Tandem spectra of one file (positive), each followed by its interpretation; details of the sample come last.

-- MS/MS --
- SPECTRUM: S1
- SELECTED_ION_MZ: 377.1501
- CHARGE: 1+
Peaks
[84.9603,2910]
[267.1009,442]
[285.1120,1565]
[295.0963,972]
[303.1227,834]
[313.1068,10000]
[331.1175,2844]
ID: No confident match or formula. Eluted at 205 s.

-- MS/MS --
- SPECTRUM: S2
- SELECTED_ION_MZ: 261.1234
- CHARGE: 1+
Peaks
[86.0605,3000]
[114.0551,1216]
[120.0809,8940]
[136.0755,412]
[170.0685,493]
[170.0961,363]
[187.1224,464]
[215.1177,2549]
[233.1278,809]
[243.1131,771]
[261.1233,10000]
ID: Marker ions: 120.0809 phenylalanine immonium. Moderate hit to cyclo(-L-Phe-D-6-Hyp), O=C1C(Cc2ccccc2)NC(=O)C2(O)CCCN12; C14H16N2O3 as [M+H]+. The formula is firmer than the structure. Could also be cyclo(Phe-4-Hyp) (O=C1NC(Cc2ccccc2)C(=O)N2CC(O)CC12). Belongs to Organic acids and derivatives > Carboxylic acids and derivatives. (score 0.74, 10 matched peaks). Eluted at 210 s.

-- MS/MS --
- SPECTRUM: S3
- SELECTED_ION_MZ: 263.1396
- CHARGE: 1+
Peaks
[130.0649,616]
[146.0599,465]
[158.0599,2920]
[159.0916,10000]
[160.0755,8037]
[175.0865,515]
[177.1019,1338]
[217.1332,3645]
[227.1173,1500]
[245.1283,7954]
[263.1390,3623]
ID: Fragments: 160.0755 C10H10NO+, 159.0916 C10H11N2+. C14H19N2O3+; most likely C14H18N2O3 as [M+H]+. No structure assigned. Likely class: Indoles and derivatives. Eluted at 216 s.
Structure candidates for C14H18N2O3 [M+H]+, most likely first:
  CCC(O)C(=O)NCCc1c[nH]c2ccc(O)cc12 (in silico) 0.11
  CC(C)(O)C(=O)NCCc1c[nH]c2ccc(O)cc12 (in silico) 0.09
  3-hydroxybutyroyl serotonin, CC(O)CC(=O)NCCc1c[nH]c2ccc(O)cc12 (in silico) 0.04
  not listed 0.76

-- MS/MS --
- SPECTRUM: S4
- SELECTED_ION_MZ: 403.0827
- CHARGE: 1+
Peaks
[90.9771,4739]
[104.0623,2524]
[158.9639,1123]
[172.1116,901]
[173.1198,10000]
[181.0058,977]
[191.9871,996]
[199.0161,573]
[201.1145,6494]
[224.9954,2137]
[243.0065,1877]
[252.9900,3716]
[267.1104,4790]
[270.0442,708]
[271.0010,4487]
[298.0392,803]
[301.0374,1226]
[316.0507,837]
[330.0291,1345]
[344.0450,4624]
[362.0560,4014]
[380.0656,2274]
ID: No confident match or formula. Eluted at 217 s.

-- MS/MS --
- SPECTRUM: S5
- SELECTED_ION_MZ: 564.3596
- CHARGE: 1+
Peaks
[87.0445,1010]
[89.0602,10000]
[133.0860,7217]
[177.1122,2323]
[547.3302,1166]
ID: Losses: H3N (ammonia) to 547.3302. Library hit: dodecaethylene glycol; C24H50O13; [M+NH4]+; OCCOCCOCCOCCOCCOCCOCCOCCOCCOCCOCCOCCO. Belongs to Organic oxygen compounds / Organooxygen compounds. Eluted at 219 s.

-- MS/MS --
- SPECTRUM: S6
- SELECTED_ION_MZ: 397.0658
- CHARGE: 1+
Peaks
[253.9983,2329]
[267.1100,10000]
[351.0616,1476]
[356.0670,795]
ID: Not annotated. Eluted at 219 s.

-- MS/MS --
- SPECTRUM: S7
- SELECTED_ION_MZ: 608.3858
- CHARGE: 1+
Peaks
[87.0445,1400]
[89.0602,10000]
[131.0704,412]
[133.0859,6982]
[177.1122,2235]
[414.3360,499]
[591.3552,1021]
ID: Fragments: 177.1122 C8H17O4+, 133.0859 C6H13O3+, 89.0602 C4H9O2+. Level 3: C26H54O14 | [M+NH4]+ | HO-PEG13-OH or isomer | OCCOCCOCCOCCOCCOCCOCCOCCOCCOCCOCCOCCOCCO. Eluted at 223 s.

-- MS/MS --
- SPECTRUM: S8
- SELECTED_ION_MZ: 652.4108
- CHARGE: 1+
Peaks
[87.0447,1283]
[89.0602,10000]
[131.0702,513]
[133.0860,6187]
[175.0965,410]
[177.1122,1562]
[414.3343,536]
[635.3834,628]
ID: Peaks explained: 177.1122 C8H17O4+, 133.0860 C6H13O3+, 89.0602 C4H9O2+, 87.0447 C4H7O2+. Level 3: C28H58O15 | [M+NH4]+ | HO-PEG14-OH or isomer | OCCOCCOCCOCCOCCOCCOCCOCCOCCOCCOCCOCCOCCOCCO. Eluted at 224 s.

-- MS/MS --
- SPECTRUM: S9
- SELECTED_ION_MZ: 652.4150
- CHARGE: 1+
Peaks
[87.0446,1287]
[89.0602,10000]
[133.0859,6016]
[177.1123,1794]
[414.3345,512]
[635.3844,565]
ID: Assigned ions: 177.1123 C8H17O4+, 133.0859 C6H13O3+, 89.0602 C4H9O2+, 87.0446 C4H7O2+. [M+NH4]+ of C28H58O15. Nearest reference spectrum HO-PEG14-OH, OCCOCCOCCOCCOCCOCCOCCOCCOCCOCCOCCOCCOCCOCCO; the fit is partial, so an isomer is as likely. Eluted at 225 s.

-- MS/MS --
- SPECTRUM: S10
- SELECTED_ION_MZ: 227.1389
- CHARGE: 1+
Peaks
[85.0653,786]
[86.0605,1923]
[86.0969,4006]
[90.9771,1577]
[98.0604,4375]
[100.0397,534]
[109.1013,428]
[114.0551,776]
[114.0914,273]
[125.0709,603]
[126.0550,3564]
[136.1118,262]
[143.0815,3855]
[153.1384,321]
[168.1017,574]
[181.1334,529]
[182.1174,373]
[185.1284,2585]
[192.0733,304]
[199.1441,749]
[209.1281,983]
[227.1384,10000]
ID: Fragment formulas: 98.0604 C5H8NO+, 86.0969 C5H12N+. C11H19N2O3+; most likely C11H18N2O3 as [M+H]+. No structure assigned. Likely class: Carboxylic acids and derivatives. Eluted at 228 s.

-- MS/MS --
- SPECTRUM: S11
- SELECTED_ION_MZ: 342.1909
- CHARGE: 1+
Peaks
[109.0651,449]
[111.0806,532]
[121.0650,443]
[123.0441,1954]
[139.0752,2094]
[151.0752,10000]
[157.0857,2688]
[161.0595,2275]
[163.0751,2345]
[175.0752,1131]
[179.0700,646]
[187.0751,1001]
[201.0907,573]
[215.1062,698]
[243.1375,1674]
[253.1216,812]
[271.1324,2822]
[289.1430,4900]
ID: Assigned ions: 289.1430 C17H21O4+, 271.1324 C17H19O3+, 157.0857 C8H13O3+, 151.0752 C9H11O2+. C17H28NO6+; most likely C17H24O6 as [M+NH4]+. No structure assigned. Eluted at 232 s.

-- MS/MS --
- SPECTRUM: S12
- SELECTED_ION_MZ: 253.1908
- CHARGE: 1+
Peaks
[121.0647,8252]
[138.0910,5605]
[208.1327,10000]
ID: Assigned ions: 208.1327 C12H18NO2+, 121.0647 C8H9O+. Composition C14H25N2O2+; not identified further. Likely class: Phenols. Eluted at 232 s.

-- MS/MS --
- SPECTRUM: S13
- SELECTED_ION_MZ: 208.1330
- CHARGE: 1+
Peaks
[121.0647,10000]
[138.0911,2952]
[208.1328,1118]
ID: Peaks explained: 138.0911 C8H12NO+, 121.0647 C8H9O+. Composition C12H18NO2+; not identified further. Likely class: Phenols. Eluted at 233 s.

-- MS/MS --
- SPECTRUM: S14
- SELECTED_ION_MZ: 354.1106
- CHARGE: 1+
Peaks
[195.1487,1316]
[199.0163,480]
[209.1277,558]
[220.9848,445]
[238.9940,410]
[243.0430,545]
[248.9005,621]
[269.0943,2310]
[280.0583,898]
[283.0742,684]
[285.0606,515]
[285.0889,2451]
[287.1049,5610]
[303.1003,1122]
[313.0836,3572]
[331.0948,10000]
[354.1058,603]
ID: No confident match or formula. Eluted at 234 s.

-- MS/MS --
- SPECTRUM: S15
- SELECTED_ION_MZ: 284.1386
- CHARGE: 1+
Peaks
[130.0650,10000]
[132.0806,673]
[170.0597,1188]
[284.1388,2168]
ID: Characteristic ions: 130.0650 indolylmethyl (quinolinium). Level 2: cyclo(L-Trp-L-Pro) | C16H17N3O2 | [M+H]+ | N1C(=O)C2CCCN2C(=O)C1Cc1c[nH]c2ccccc12. Belongs to Organic acids and derivatives / Carboxylic acids and derivatives. Eluted at 236 s.

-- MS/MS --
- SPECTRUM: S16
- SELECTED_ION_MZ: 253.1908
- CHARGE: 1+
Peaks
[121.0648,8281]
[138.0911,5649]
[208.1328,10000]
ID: Main product ions: 208.1328 C12H18NO2+, 138.0911 C8H12NO+, 121.0648 C8H9O+. Composition C14H25N2O2+; not identified further. Likely class: Phenols. Eluted at 237 s.

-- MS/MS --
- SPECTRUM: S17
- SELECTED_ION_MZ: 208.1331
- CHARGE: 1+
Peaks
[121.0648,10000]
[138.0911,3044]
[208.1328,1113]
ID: Peaks explained: 138.0911 C8H12NO+, 121.0648 C8H9O+. Composition C12H18NO2+; not identified further. Likely class: Phenols. Eluted at 238 s.

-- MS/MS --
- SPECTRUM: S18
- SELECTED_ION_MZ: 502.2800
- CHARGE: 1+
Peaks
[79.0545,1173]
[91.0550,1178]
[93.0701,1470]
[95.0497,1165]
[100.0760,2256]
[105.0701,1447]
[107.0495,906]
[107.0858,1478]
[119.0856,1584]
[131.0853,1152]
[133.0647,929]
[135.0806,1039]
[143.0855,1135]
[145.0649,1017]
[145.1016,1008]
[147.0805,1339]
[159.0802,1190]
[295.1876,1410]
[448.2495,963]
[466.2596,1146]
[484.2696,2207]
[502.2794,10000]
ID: Assigned ions: 484.2696 C28H38NO6+, 119.0856 C9H11+, 107.0858 C8H11+, 105.0701 C8H9+, 100.0760 C5H10NO+, 93.0701 C7H9+. Ion formula probably C28H40NO7+. Eluted at 241 s.

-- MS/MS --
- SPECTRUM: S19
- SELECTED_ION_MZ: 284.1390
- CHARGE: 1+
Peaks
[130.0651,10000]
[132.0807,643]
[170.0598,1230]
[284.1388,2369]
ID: Marker ions: 130.0651 indolylmethyl (quinolinium). Neutral formula C16H17N3O2 ([M+H]+); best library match cyclo(L-Trp-L-Pro), SMILES O=C1NC(Cc2c[nH]c3ccccc23)C(=O)N2CCCC12. Belongs to Organic acids and derivatives > Carboxylic acids and derivatives. Eluted at 242 s.

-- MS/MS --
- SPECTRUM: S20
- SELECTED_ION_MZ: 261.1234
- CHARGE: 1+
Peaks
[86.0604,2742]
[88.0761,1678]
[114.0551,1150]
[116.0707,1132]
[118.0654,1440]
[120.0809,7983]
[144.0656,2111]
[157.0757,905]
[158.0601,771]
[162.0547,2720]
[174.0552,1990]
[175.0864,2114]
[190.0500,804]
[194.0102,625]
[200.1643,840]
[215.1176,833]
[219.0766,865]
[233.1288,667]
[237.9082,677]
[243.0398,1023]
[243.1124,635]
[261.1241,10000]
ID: Fragments: 120.0809 C8H10N+, 86.0604 C4H8NO+. Composition C14H17N2O3+; not identified further. Eluted at 243 s.

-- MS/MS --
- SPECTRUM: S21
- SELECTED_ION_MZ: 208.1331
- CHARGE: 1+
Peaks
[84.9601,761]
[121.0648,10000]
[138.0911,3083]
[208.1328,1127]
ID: Main product ions: 138.0911 C8H12NO+, 121.0648 C8H9O+. Composition C12H18NO2+; not identified further. Likely class: Phenols. Eluted at 244 s.

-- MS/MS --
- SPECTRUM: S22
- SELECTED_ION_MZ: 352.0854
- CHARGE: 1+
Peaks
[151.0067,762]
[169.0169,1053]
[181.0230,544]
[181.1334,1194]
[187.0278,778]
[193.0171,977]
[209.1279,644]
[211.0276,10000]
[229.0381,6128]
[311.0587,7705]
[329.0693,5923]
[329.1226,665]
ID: Unassigned. Eluted at 249 s.

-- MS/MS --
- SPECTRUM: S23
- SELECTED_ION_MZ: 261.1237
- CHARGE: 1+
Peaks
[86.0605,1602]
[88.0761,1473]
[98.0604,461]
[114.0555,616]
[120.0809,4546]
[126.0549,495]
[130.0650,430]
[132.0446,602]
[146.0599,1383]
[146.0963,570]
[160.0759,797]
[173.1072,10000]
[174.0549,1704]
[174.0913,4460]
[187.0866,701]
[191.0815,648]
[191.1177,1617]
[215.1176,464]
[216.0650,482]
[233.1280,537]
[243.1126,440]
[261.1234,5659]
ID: Composition C14H17N2O3+; not identified further. Eluted at 252 s.

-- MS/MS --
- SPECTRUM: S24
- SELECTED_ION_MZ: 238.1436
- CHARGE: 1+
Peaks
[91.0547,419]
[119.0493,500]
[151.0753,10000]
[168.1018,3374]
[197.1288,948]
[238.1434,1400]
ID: Fragments: 168.1018 C9H14NO2+, 151.0753 C9H11O2+, 119.0493 C8H7O+. C13H20NO3+; most likely C13H19NO3 as [M+H]+. No structure assigned. Likely class: Phenols. Eluted at 253 s.
Structure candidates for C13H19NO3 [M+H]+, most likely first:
  CCCC(=O)NCCc1ccc(O)c(OC)c1 (in silico) 0.14
  COc1cc(CCNC(=O)C(C)C)ccc1O (in silico) 0.05
  not listed 0.81

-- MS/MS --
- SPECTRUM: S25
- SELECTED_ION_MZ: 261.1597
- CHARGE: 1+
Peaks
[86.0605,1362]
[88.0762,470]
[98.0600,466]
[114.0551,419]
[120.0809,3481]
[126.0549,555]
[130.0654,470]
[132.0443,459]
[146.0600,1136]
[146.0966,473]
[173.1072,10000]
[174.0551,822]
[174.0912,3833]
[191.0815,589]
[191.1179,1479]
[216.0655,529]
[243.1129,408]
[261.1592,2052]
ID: Assigned ions: 191.1179 C11H15N2O+, 174.0912 C11H12NO+, 173.1072 C11H13N2+, 120.0809 C8H10N+. Composition C15H21N2O2+; not identified further. Eluted at 254 s.

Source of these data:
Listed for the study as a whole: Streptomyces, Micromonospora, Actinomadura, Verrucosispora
Mass spectrometer: Q Exactive
Preparation in this study: Strains grown 7 days in medium A1 at 30 C, broth extracted with EtOAc, dissolved in MeOH at 2 mg/mL; Vanquish UHPLC, Kinetex C18 column, Q Exactive positive mode DDA.
Sample metadata: medium: medium A1; material: bacterial culture crude extract; time: 7 days; strain: PTE-025; method: Q Exactive, C18, positive mode; extract: ethyl acetate
Dataset: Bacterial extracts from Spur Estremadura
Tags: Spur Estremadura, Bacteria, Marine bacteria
